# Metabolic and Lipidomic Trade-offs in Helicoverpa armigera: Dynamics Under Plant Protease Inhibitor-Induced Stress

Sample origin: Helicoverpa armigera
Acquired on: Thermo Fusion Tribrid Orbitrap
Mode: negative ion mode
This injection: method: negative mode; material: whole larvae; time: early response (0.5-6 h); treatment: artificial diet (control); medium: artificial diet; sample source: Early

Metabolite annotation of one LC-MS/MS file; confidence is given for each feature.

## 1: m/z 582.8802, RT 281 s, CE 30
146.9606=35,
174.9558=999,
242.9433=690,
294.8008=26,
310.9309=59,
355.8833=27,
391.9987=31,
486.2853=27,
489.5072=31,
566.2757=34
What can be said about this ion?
No confident match or formula.

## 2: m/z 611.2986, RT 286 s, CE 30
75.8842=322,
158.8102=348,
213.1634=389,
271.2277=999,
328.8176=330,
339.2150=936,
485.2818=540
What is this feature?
Unknown.

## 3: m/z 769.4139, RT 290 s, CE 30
112.9853=999 = C2F3O2-,
114.0367=44,
140.9841=39,
161.8257=36,
166.1661=44,
299.1632=50,
338.2401=45,
341.1166=49,
406.6675=42,
417.2258=82,
588.5293=44,
607.1827=49,
654.7004=43,
655.4207=114,
677.4032=344,
690.6181=44
What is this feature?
The ion is C41H60F3O10-. Likely class: Benzene and substituted derivatives. Another ion of the same compound would help confirm this. (p = 0.98)

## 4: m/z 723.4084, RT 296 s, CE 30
180.9088=174,
190.8458=179,
264.2892=191,
299.1626=482 = C17H24NaO3-,
313.0114=174,
347.2225=247 = C21H31O4-,
368.9597=198,
406.6891=168,
406.7217=280,
417.2263=402,
437.2543=311,
655.4202=381,
677.4023=999 = C39H58NaO8- (loss of CH2O2)
What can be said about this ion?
The ion is C40H60NaO10-. Another ion of the same compound would help confirm this. (p = 0.96)

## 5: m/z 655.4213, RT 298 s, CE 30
177.0767=40,
205.1595=136 = C14H21O-,
219.0871=39,
259.1703=80 = C17H23O2-,
277.1806=773 = C17H25O3-,
347.2224=655 = C21H31O4-,
395.2436=137 = C22H35O6-,
437.2540=999 = C24H37O7-,
449.2539=44 = C25H37O7-,
655.4210=796 = precursor
Best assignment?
Likely formula C39H60O8 ([M-H]-, ion C39H59O8-). Likely class: Benzene and substituted derivatives. (p = 1.00).
Structure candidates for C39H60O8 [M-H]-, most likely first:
CC(C)(C)c1cc(CCC(=O)OCC(CO)(CO)COC(=O)CCc2cc(C(C)(C)C)c(O)c(C(C)(C)C)c2)cc(C(C)(C)C)c1O (55%)
not listed (45%)

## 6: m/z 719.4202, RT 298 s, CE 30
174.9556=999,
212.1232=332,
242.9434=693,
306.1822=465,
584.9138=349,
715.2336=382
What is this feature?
No confident match or formula.

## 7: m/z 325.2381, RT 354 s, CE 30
148.8184=27,
148.8298=47,
279.2327=999 = C18H31O2- (loss of CH2O2)
Best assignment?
The ion is C19H33O4-. Likely class: Fatty Acyls. (p = 0.96)

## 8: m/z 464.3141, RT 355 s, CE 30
78.9589=137 = O3P-,
95.9983=13,
96.9594=19,
140.0115=252 = C2H7NO4P-,
152.9954=28 = C3H6O5P-,
196.0378=598 = C5H11NO5P-,
209.9147=13,
265.2550=16,
267.2693=340 = C18H35O- (loss of C5H12NO5P),
346.4156=13,
403.2615=115 = C21H40O5P- (loss of C2H7NO),
408.8866=15,
421.2754=19,
464.3151=999 = precursor
Identity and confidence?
The ion is C23H47NO6P-. Likely class: Glycerophospholipids. (p = 1.00)

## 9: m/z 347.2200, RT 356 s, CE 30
93.8812=49,
136.1756=51,
142.9498=51,
148.8307=269,
183.9737=59,
226.0299=53,
234.2231=45,
279.2327=999 = C18H31O2- (loss of CHNaO2)
Which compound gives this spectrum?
The ion is C19H32NaO4-. Another ion of the same compound would help confirm this. (p = 0.94)

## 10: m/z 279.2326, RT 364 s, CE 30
90.0787=6,
133.8641=6,
136.8684=5,
261.2219=18 = C18H29O- (loss of H2O),
279.2327=999 = precursor
What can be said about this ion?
The ion is C18H31O2-. May be an in-source fragment. (p = 0.92)

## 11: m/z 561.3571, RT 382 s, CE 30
128.0712=42 = C6H10NO2-,
130.0329=94 = C5H8NOS-,
146.0820=136 = C6H12NO3-,
148.8127=32,
148.8188=46,
148.8244=37,
148.8302=95,
148.8374=58,
148.8430=43,
148.8486=35,
148.8546=30,
174.9561=33,
217.1197=127 = C9H17N2O4-,
255.2327=185 = C16H31O2-,
259.1113=32,
277.1225=999,
314.2518=45 = C18H36NOS-,
325.2856=37
Annotation?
The ion is C28H53N2O7S-. (p = 0.91)

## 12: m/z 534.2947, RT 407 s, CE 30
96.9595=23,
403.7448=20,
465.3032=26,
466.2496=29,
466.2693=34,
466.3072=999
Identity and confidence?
Unassigned.

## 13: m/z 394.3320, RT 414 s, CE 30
96.8989=25,
130.0871=999 = C6H12NO2-,
145.9409=33,
148.8101=34,
148.8160=44,
148.8218=39,
148.8272=52,
148.8340=132,
148.8400=48,
148.8457=50,
148.8517=43,
148.8576=37,
189.9310=28,
207.8090=24,
255.8262=25,
260.7542=27,
350.3416=107 = C23H44NO- (loss of CO2),
394.3326=396 = precursor
Annotation?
Likely formula C24H45NO3 ([M-H]-, ion C24H44NO3-). Likely class: Carboxylic acids and derivatives. (p = 0.95)

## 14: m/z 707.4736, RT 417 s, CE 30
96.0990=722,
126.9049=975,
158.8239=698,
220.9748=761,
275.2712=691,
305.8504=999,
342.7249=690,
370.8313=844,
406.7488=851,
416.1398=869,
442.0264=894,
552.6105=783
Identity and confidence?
Unknown.

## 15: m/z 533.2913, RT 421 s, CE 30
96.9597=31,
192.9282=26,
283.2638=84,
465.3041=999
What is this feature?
No confident match or formula.

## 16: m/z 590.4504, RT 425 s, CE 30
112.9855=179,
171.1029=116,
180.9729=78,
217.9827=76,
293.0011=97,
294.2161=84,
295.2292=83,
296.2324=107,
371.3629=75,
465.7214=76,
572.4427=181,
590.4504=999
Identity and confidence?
Unassigned.

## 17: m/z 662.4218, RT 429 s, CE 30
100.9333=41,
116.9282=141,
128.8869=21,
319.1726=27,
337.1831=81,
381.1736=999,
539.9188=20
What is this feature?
No confident match or formula.

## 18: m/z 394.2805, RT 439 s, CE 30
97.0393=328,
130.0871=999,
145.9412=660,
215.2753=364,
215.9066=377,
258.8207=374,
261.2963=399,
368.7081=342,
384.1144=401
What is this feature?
No annotation.

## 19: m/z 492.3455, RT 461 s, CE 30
78.9587=160 = O3P-,
84.0263=33,
86.0204=29,
96.9596=139,
100.9839=34,
111.9910=36,
140.0116=282 = C2H7NO4P-,
196.0378=680 = C5H11NO5P-,
234.7399=38,
295.3006=248 = C20H39O- (loss of C5H12NO5P),
431.2939=130 = C23H44O5P- (loss of C2H7NO),
453.3611=34,
492.3467=999 = precursor
What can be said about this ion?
The ion is C25H51NO6P-. Likely class: Glycerophospholipids. (p = 0.98)

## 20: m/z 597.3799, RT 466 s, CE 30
99.0449=84 = C5H7O2-,
111.0446=172 = C6H7O2-,
151.0398=237 = C8H7O3-,
179.0345=182 = C9H7O4-,
195.0298=879 = C9H7O5-,
243.1026=96 = C15H15O3-,
269.0820=116 = C16H13O4-,
273.0767=170 = C15H13O5-,
283.0965=116 = C17H15O4-,
285.1124=228 = C17H17O4-,
286.0847=146 = C16H14O5-•,
287.0924=999 = C16H15O5-,
301.1080=110 = C17H17O5-,
311.0923=241 = C18H15O5-,
329.1028=765 = C18H17O6-,
419.3527=298 = C27H47O3- (loss of C9H6O4),
555.3699=143 = C34H51O6- (loss of C2H2O),
597.3788=397 = precursor
Identity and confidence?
Tentative composition C36H53O7-. (p = 0.51)
